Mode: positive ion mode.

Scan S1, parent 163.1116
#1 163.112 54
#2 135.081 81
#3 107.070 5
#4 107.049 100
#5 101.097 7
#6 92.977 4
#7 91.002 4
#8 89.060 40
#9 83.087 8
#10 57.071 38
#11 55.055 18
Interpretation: Fragments: 135.081 C9H11O+, 107.049 C7H7O+. The ion is C11H15O+. Estimated probability 0.97. Retention 149 s.

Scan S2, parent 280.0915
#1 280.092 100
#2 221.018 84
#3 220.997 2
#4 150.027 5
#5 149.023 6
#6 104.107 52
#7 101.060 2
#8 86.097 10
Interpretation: Main product ions: 221.018 C5H11NaO6P+, 104.107 C5H14NO+. Best structure, with high confidence: Glycero-3-phosphocholine, C[N+](C)(C)CCOP(=O)([O-])OCC(O)CO (C8H20NO6P, [M+Na]+). Estimated probability 0.98. Retention 109 s.
Structure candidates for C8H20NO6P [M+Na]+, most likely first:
Glycero-3-phosphocholine, C[N+](C)(C)CCOP(=O)([O-])OCC(O)CO: 0.98
not listed: 0.02

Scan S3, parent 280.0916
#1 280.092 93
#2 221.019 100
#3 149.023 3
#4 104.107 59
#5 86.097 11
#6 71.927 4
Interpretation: Fragments: 221.019 C5H11NaO6P+, 104.107 C5H14NO+, 86.097 C5H12N+. Best structure, with high confidence: Glycero-3-phosphocholine, C[N+](C)(C)CCOP(=O)([O-])OCC(O)CO (C8H20NO6P, [M+Na]+). Estimated probability 0.98. Retention 98 s.
Structure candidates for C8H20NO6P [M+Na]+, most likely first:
Glycero-3-phosphocholine, C[N+](C)(C)CCOP(=O)([O-])OCC(O)CO: 0.98
not listed: 0.02

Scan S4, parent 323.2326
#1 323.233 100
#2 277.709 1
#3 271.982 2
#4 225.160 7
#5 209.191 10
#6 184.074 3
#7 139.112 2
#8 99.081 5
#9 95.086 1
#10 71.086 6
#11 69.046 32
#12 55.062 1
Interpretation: Assigned ions: 225.160 C12H21N2O2+, 209.191 C14H25O+, 71.086 C5H11+, 69.046 C3H5N2+. Level 4: C18H30N2O3 | [M+H]+. Retention 149 s.

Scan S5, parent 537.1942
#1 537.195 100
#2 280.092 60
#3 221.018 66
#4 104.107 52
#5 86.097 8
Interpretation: Fragment formulas: 104.107 C5H14NO+, 86.097 C5H12N+. The ion is C16H40N2NaO12P2+. Class: Glycerophospholipids. Estimated probability 0.97. Retention 77 s.

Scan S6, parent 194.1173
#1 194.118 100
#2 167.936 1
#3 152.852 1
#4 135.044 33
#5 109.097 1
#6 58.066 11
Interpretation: Main product ions: 135.044 C8H7O2+, 58.066 C3H8N+. Likely formula C11H15NO2 ([M+H]+, ion C11H16NO2+). Estimated probability 0.90. Retention 113 s.
Structure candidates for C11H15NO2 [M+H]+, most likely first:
1,3-Benzodioxolylbutanamine, CCC(N)Cc1ccc2c(c1)OCO2: 0.26
3-[[ethyl(methyl)amino]methyl]benzoic acid, CCN(C)Cc1cccc(C(=O)O)c1: 0.05
not listed: 0.69

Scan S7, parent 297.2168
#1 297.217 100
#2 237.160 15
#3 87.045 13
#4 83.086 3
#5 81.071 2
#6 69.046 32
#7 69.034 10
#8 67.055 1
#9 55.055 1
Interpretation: Fragment formulas: 237.160 C13H21N2O2+, 69.046 C3H5N2+. Tentative composition C16H29N2O3+. Estimated probability 0.58. Retention 98 s.

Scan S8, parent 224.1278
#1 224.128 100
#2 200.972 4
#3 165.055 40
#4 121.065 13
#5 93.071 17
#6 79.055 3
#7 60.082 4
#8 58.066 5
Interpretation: Fragments: 165.055 C9H9O3+, 121.065 C8H9O+, 93.071 C7H9+, 79.055 C6H7+, 60.082 C3H10N+, 58.066 C3H8N+. The ion is C12H18NO3+. Estimated probability 1.00. Retention 164 s.

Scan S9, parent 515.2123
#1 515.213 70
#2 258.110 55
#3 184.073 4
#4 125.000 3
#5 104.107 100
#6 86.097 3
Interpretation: The ion is C16H41N2O12P2+. Estimated probability 0.95. Retention 77 s.

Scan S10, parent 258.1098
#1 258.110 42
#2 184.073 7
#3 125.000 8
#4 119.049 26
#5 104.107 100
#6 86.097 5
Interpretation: Fragment formulas: 104.107 C5H14NO+, 86.097 C5H12N+. [M+H]+ of Glycero-3-phosphocholine (C8H20NO6P); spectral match. C[N+](C)(C)CCOP(=O)([O-])OCC(O)CO. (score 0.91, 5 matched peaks). Retention 129 s.

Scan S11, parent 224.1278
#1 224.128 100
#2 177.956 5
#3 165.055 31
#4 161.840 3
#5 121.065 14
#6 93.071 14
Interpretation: Assigned ions: 165.055 C9H9O3+, 121.065 C8H9O+, 93.071 C7H9+. The ion is C12H18NO3+. Estimated probability 0.96. Retention 118 s.

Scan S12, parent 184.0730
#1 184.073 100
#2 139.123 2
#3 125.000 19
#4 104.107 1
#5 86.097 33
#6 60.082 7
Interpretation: Peaks explained: 86.097 C5H12N+, 60.082 C3H10N+. The ion is C5H15NO4P+. Estimated probability 1.00. Retention 168 s.

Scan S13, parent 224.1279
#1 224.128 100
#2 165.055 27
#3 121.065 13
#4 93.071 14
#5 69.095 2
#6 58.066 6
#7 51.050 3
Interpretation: Fragment formulas: 165.055 C9H9O3+, 93.071 C7H9+. The ion is C12H18NO3+. Estimated probability 1.00. Retention 153 s.

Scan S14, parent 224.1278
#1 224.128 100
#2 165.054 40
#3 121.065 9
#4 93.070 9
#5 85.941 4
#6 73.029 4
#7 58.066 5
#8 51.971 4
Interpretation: Assigned ions: 165.054 C9H9O3+, 93.070 C7H9+. The ion is C12H18NO3+. Estimated probability 1.00. Retention 107 s.

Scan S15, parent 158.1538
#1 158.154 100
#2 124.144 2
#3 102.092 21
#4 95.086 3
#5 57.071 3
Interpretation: Main product ions: 102.092 C5H12NO+, 57.071 C4H9+. Likely formula C9H19NO ([M+H]+, ion C9H20NO+). Estimated probability 0.90. Retention 153 s.
Structure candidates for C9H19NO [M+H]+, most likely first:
N,N-dibutylformamide, CCCCN(C=O)CCCC: 0.30
N-tert-butyl-2,2-dimethylpropanamide, CC(C)(C)NC(=O)C(C)(C)C: 0.06
not listed: 0.64

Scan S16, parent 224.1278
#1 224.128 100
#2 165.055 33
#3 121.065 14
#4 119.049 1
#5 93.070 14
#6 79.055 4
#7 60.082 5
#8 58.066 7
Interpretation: Main product ions: 165.055 C9H9O3+, 121.065 C8H9O+, 93.070 C7H9+. The ion is C12H18NO3+. Estimated probability 1.00. Retention 175 s.
Structure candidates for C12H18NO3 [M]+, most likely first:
tyrosine betaine, C[N+](C)(C)C(Cc1ccc(O)cc1)C(=O)O: 0.10
C[N+](C)(C)CC(OC(=O)O)c1ccccc1 (in silico): 0.05
not listed: 0.85

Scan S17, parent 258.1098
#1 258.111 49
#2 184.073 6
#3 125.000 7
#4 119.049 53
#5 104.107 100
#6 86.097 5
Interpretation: Diagnostic: 104.107 choline. Level 3: C8H20NO6P | [M+H]+ | Glycero-3-phosphocholine or isomer | C[N+](C)(C)CCOP(=O)([O-])OCC(O)CO. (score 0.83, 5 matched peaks). Retention 139 s.

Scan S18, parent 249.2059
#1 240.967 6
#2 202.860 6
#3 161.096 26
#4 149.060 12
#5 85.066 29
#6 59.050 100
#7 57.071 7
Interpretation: Assigned ions: 85.066 C5H9O+, 59.050 C3H7O+. The ion is C13H29O4+. Class: Organooxygen compounds. Estimated probability 0.98. Retention 155 s.
Structure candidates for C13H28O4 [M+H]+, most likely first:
Tripropylene glycol butyl ether, CCCCOC(CC)OC(C)COC(O)CC: 0.07
2-[2-[2-(2-methylpropoxy)propoxy]propoxy]propan-1-ol, CC(C)COC(C)COC(C)COC(C)CO: 0.04
not listed: 0.89

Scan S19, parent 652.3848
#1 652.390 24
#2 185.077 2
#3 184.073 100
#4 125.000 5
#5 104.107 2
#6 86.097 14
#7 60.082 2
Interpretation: Tentative composition C31H59NO11P+. Retention 150 s.

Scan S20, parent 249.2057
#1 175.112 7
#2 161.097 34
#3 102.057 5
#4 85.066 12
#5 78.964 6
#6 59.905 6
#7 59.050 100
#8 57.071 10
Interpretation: Peaks explained: 85.066 C5H9O+, 59.050 C3H7O+, 57.071 C4H9+. The ion is C13H29O4+. Estimated probability 0.98. Retention 178 s.
Structure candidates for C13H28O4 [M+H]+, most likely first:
Tripropylene glycol butyl ether, CCCCOC(CC)OC(C)COC(O)CC: 0.07
2-[2-[2-(2-methylpropoxy)propoxy]propoxy]propan-1-ol, CC(C)COC(C)COC(C)COC(C)CO: 0.04
not listed: 0.89

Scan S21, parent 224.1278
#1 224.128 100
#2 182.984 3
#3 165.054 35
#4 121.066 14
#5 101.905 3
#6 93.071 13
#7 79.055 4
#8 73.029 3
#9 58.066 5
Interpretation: Fragments: 165.054 C9H9O3+, 121.066 C8H9O+, 93.071 C7H9+. The ion is C12H18NO3+. Estimated probability 1.00. Retention 142 s.

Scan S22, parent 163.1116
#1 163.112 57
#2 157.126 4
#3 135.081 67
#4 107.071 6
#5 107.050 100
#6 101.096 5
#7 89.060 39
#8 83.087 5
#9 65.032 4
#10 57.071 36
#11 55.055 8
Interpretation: Fragment formulas: 135.081 C9H11O+, 107.050 C7H7O+, 57.071 C4H9+, 55.055 C4H7+. The ion is C11H15O+. Possibly formed in the source. Estimated probability 0.97. Retention 137 s.

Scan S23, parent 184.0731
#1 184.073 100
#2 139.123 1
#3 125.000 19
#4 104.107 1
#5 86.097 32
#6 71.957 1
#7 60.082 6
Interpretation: The ion is C5H15NO4P+. Estimated probability 1.00. Retention 158 s.

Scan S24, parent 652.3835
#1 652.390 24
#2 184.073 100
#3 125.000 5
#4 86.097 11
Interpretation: Tentative composition C31H59NO11P+. Retention 136 s.

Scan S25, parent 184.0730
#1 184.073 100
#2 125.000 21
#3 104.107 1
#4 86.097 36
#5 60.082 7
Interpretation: Main product ions: 86.097 C5H12N+, 60.082 C3H10N+. The ion is C5H15NO4P+. Estimated probability 1.00. Retention 76 s.

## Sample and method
Mass spectrometer: Q Exactive
Sample: run type: standard; material: lipid standard mix; method: reverse phase LC, Q Exactive, positive mode
Dataset: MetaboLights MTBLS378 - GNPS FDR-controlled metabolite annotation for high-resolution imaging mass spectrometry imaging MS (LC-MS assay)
